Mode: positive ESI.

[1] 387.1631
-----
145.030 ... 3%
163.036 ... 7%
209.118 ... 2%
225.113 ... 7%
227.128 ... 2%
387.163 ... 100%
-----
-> No annotation. Eluted at 136 s.

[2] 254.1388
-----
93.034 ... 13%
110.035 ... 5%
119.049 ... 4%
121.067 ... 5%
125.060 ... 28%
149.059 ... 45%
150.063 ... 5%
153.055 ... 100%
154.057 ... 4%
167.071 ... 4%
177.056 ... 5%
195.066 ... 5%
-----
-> Composition C13H20NO4+; not identified further. Confidence 0.99. Eluted at 29 s.
Peak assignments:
93.034 = C6H5O+
119.049 = C8H7O+
125.060 = C7H9O2+
153.055 = C8H9O3+
195.066 = C10H11O4+

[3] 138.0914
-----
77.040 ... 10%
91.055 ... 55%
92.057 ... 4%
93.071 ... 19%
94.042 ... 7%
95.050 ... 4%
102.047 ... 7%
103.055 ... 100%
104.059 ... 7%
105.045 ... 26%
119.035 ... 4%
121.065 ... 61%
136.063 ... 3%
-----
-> Composition C8H12NO+; not identified further. Confidence 1.00. Eluted at 22 s.
Peak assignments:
77.040 = C6H5+
91.055 = C7H7+
93.071 = C7H9+
103.055 = C8H7+
121.065 = C8H9O+

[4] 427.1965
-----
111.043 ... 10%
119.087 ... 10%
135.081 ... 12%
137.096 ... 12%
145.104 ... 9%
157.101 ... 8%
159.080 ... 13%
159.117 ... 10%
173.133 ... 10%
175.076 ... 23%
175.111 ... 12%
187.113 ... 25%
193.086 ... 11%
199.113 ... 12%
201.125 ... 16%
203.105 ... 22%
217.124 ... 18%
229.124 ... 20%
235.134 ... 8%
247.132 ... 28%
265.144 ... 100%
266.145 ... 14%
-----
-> C21H31O9+; most likely C21H30O9 as [M+H]+. No structure assigned. Confidence 0.93. Eluted at 118 s.
Peak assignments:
111.043 = C6H7O2+
135.081 = C9H11O+
137.096 = C9H13O+
157.101 = C12H13+
159.080 = C11H11O+
159.117 = C12H15+
173.133 = C13H17+
175.076 = C11H11O2+
175.111 = C12H15O+
187.113 = C13H15O+
193.086 = C11H13O3+
199.113 = C14H15O+
217.124 = C14H17O2+
229.124 = C15H17O2+
235.134 = C14H19O3+
265.144 = C15H21O4+

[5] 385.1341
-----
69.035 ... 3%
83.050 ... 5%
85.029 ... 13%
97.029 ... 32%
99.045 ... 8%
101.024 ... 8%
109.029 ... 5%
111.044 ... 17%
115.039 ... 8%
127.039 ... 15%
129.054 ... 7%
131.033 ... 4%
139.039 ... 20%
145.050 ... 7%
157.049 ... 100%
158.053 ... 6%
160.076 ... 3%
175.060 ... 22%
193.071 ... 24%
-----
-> Composition C14H25O12+; not identified further. Confidence 1.00. Eluted at 17 s.
Peak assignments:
83.050 = C5H7O+
85.029 = C4H5O2+
97.029 = C5H5O2+
99.045 = C5H7O2+
101.024 = C4H5O3+
109.029 = C6H5O2+
111.044 = C6H7O2+
115.039 = C5H7O3+
127.039 = C6H7O3+
129.054 = C6H9O3+
131.033 = C5H7O4+
139.039 = C7H7O3+
145.050 = C6H9O4+
157.049 = C7H9O4+
175.060 = C7H11O5+
193.071 = C7H13O6+

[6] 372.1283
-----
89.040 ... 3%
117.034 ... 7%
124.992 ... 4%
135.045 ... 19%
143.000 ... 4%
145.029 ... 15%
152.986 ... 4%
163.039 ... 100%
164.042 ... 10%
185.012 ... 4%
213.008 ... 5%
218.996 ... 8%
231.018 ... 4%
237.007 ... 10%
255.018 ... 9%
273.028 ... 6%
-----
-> C16H22NO9+; most likely C16H18O9 as [M+NH4]+. No structure assigned. Class: Cinnamic acids and derivatives. Confidence 0.95. Eluted at 137 s.
Peak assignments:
117.034 = C8H5O+
135.045 = C8H7O2+
145.029 = C9H5O2+
163.039 = C9H7O3+

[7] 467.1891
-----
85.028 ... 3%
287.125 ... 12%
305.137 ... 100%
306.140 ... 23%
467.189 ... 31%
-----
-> C21H32NaO10+; most likely C21H32O10 as [M+Na]+. No structure assigned. Confidence 0.98. Eluted at 95 s.
Peak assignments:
287.125 = C15H20NaO4+
305.137 = C15H22NaO5+
467.189 = C21H32NaO10+ (precursor)

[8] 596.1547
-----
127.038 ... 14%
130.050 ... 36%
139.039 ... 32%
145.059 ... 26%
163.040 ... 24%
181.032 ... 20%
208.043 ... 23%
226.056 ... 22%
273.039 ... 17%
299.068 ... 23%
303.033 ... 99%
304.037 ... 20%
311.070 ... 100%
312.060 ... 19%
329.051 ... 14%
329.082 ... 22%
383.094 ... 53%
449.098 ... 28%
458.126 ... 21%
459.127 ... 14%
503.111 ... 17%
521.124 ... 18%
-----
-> C25H30N3O12S+; most likely C25H29N3O12S as [M+H]+. No structure assigned. Confidence 0.95. Eluted at 58 s.
Structure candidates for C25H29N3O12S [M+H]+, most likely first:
NC(CCC(=O)NC(CSc1c(C2Oc3cc(O)cc(O)c3CC2O)ccc(O)c1O)C(=O)NCC(=O)O)C(=O)O (in silico), p=9%
NC(CCC(=O)NC(CSc1cc(C2Oc3cc(O)cc(O)c3CC2O)cc(O)c1O)C(=O)NCC(=O)O)C(=O)O (in silico), p=6%
something else, p=85%
Peak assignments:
127.038 = C4H5N3O2+•
130.050 = C5H8NO3+
139.039 = C7H7O3+
163.040 = C9H7O3+
181.032 = C9H9O2S+
208.043 = C10H10NO2S+
226.056 = C6H12NO8+
303.033 = C15H11O5S+
312.060 = C19H10N3S+
329.051 = C13H13O10+
329.082 = C9H17N2O11+
449.098 = C23H17N2O8+
458.126 = C23H24NO7S+
459.127 = C21H21N3O9+•
503.111 = C23H23N2O9S+
521.124 = C23H25N2O10S+

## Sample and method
Source given for the study: food metagenome
MS platform: maXis
Preparation in this study: Food samples extracted following Global FoodOmics protocol; analysed by untargeted LC-MS/MS on a maXis qTOF instrument; injection volume and dilution vary.
Sample: material: organic avocado from mexico, peel of avocado, from whole foods la jolla; method: dilution 1x
Project: GFOP - subsets - Qemistree
